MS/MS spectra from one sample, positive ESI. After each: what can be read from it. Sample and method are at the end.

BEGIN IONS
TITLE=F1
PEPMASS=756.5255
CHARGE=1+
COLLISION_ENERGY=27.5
397.3831 999 C29H49+
215.1792 51 C16H23+
189.1638 59 C14H21+
175.1485 95 C13H19+
163.0603 69 C6H11O5+
161.1327 193 C12H17+
149.1329 99 C11H17+
147.1170 309 C11H15+
145.0496 238 C6H9O4+
135.1169 169 C10H15+
133.1015 105 C10H13+
127.0393 155 C6H7O3+
123.1172 70 C9H15+
121.1015 86 C9H13+
119.0859 107 C9H11+
111.1172 47 C8H15+
109.1017 196 C8H13+
107.0859 123 C8H11+
105.0704 122 C8H9+
97.1016 48 C7H13+
97.0290 166 C5H5O2+
95.0862 241 C7H11+
93.0704 123 C7H9+
91.0547 67 C7H7+
85.1018 52 C6H13+
85.0291 503 C4H5O2+
83.0861 63 C6H11+
81.0706 221 C6H9+
79.0549 68 C6H7+
71.0863 99 C5H11+
69.0707 129 C5H9+
69.0344 107 C4H5O+
67.0551 100 C5H7+
61.0293 50 C2H5O2+
57.0708 95 C4H9+
55.0551 64 C4H7+
END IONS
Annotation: C41H74NO11+; most likely C41H70O11 as [M+NH4]+. No structure assigned. (p = 0.98).

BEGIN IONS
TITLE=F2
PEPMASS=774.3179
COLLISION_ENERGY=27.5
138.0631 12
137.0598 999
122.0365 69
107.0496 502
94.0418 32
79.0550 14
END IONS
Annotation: Not annotated.

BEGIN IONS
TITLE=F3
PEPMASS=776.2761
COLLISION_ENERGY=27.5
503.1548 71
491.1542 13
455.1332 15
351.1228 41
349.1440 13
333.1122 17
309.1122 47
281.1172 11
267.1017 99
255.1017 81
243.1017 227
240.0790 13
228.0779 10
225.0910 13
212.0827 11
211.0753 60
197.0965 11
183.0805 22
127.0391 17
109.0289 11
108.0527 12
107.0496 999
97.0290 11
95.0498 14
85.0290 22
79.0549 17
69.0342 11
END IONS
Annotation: Not annotated.

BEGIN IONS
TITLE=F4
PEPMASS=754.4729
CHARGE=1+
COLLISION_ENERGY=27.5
557.3834 172
539.3726 577
333.2419 393
281.1747 683 C16H25O4+
279.1599 194 C16H23O4+
259.2053 520
241.1948 294
207.1387 189 C13H19O2+
175.1482 168 C13H19+
171.1170 288 C13H15+
161.1327 366 C12H17+
159.1171 145 C12H15+
147.1168 626 C11H15+
145.1012 223 C11H13+
143.0855 208 C11H11+
135.1169 191 C10H15+
133.1012 423 C10H13+
131.0853 186 C10H11+
129.0702 241 C10H9+
121.1011 196 C9H13+
119.0856 574 C9H11+
117.0699 242 C9H9+
109.1015 172 C8H13+
107.0860 371 C8H11+
107.0497 130 C7H7O+
105.0703 833 C8H9+
95.0861 496 C7H11+
95.0497 165 C6H7O+
93.0705 860 C7H9+
91.0548 937 C7H7+
83.0498 136 C5H7O+
81.0706 804 C6H9+
79.0549 999 C6H7+
69.0706 179 C5H9+
67.0551 710 C5H7+
55.0550 222 C4H7+
END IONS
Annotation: Formula only (level 4): C40H64O12, [M+NH4]+.

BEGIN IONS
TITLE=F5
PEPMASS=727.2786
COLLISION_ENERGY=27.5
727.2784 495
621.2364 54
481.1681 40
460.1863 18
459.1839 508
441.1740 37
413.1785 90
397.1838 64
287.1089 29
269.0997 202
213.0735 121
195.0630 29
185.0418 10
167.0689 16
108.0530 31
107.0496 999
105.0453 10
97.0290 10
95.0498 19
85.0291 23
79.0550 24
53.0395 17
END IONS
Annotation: No annotation.

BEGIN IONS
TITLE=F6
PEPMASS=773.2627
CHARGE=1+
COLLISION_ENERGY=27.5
773.2622 199 C36H46NaO17+ precursor
667.2234 22
505.2885 15
505.1682 209 C23H30NaO11+
481.1681 308 C21H30NaO11+
463.1579 95 C21H28NaO10+
435.1642 45 C20H28NaO9+
419.1685 69 C20H28NaO8+
415.1996 19
406.2087 15
375.1270 25
343.2306 25
342.2273 31
333.0946 92 C15H18NaO7+
315.0840 25
302.1142 21
245.1578 52
244.1546 135
226.1439 30
213.0735 195 C8H14NaO5+
195.0629 70 C8H12NaO4+
185.0423 44 C6H10NaO5+
167.0682 31
131.0493 55 C9H7O+
129.0316 24
116.1075 28
108.0529 67
107.0496 999 C7H7O+
98.0969 14
97.0290 17
95.0496 23
86.0972 36
86.0608 22
85.0291 17
79.0550 29
69.0343 19
END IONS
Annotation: C36H46NaO17+; most likely C36H46O17 as [M+Na]+. No structure assigned. (p = 0.97).

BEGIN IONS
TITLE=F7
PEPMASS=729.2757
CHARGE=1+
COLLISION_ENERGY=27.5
369.1336 65 C21H21O6+
353.1382 90
351.1228 627 C21H19O5+
341.1387 118 C20H21O5+
339.1228 576 C20H19O5+
323.1275 95
321.1119 101
319.0966 242 C20H15O4+
308.1044 67
307.0963 163
291.1015 72
277.0864 81 C18H13O3+
276.0777 101
265.0864 84 C17H13O3+
249.0913 75 C17H13O2+
247.0754 73 C17H11O2+
219.0809 87 C16H11O+
199.0756 134 C13H11O2+
193.0860 68 C11H13O3+
191.0704 151 C11H11O3+
187.0756 165 C12H11O2+
179.0708 94 C10H11O3+
175.0755 343 C11H11O2+
167.0705 999 C9H11O3+
161.0600 87 C10H9O2+
159.0808 67 C11H11O+
153.0547 322 C8H9O3+
147.0440 88 C9H7O2+
137.0598 100 C8H9O2+
131.0495 74 C9H7O+
125.0600 96 C7H9O2+
119.0497 79 C8H7O+
110.0366 64
107.0496 161 C7H7O+
105.0703 72 C8H9+
91.0548 91 C7H7+
END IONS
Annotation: Ion formula C37H45O15+; adduct and structure open. (p = 0.93).

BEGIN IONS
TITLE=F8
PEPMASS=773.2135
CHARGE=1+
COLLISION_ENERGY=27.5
611.1611 45 C27H31O16+
449.1082 239 C21H21O11+
288.0582 23
287.0550 999 C15H11O6+
213.0548 11
165.0185 12
153.0183 24
145.0497 14
127.0392 17
121.0286 20
97.0289 19
85.0291 72 C4H5O2+
81.0342 12
69.0343 23
END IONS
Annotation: Ion formula C33H41O21+; adduct and structure open. (p = 1.00).

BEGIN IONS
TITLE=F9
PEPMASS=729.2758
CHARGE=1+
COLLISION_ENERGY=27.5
369.1342 68 C21H21O6+
353.1392 134 C21H21O5+
351.1229 525 C21H19O5+
341.1380 122
339.1227 430 C20H19O5+
321.1122 116 C20H17O4+
319.0965 192 C20H15O4+
308.1039 78
307.0973 132 C19H15O4+
289.0868 71 C19H13O3+
287.0533 70
276.0782 122 C18H12O3+•
265.0860 78 C17H13O3+
261.0908 69
249.0910 72 C17H13O2+
248.0832 72
219.0809 87 C16H11O+
199.0755 107 C13H11O2+
193.0862 85 C11H13O3+
191.0705 156 C11H11O3+
187.0756 160 C12H11O2+
179.0713 81 C10H11O3+
175.0756 386 C11H11O2+
167.0705 999 C9H11O3+
161.0598 83 C10H9O2+
159.0811 83 C11H11O+
153.0548 236 C8H9O3+
147.0443 100 C9H7O2+
137.0598 109 C8H9O2+
131.0494 66 C9H7O+
125.0602 70 C7H9O2+
115.0550 68 C9H7+
107.0496 302 C7H7O+
105.0703 84 C8H9+
91.0549 104 C7H7+
85.0293 83 C4H5O2+
END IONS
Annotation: Ion formula C37H45O15+; adduct and structure open. (p = 0.93).

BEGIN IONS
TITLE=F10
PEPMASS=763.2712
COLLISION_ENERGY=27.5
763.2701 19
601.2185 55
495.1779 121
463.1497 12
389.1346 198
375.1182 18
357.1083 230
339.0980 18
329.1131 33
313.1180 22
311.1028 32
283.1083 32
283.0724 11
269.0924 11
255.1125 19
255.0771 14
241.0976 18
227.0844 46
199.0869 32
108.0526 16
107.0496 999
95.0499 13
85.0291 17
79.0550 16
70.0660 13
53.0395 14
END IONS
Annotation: Unknown.

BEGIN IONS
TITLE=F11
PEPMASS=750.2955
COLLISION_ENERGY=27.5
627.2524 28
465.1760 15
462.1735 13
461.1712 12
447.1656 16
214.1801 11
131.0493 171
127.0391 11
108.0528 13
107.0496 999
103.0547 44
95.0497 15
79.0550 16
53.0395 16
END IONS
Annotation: No annotation.

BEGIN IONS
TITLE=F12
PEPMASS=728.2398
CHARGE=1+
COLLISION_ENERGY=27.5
253.0865 12
225.0916 11
159.0442 27
147.0441 224 C9H7O2+
121.0286 33
119.0494 34
108.0528 12
107.0496 999 C7H7O+
95.0498 16
91.0547 12
79.0550 15
53.0396 13
END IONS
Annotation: C32H42NO18+; most likely C32H38O18 as [M+NH4]+. No structure assigned. (p = 0.70).

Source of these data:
Organism listed for the study: Bletilla striata
MS platform: Q Exactive
Project: Reference metabolome of Bletilla striata, several tissues, redundant spectra removed
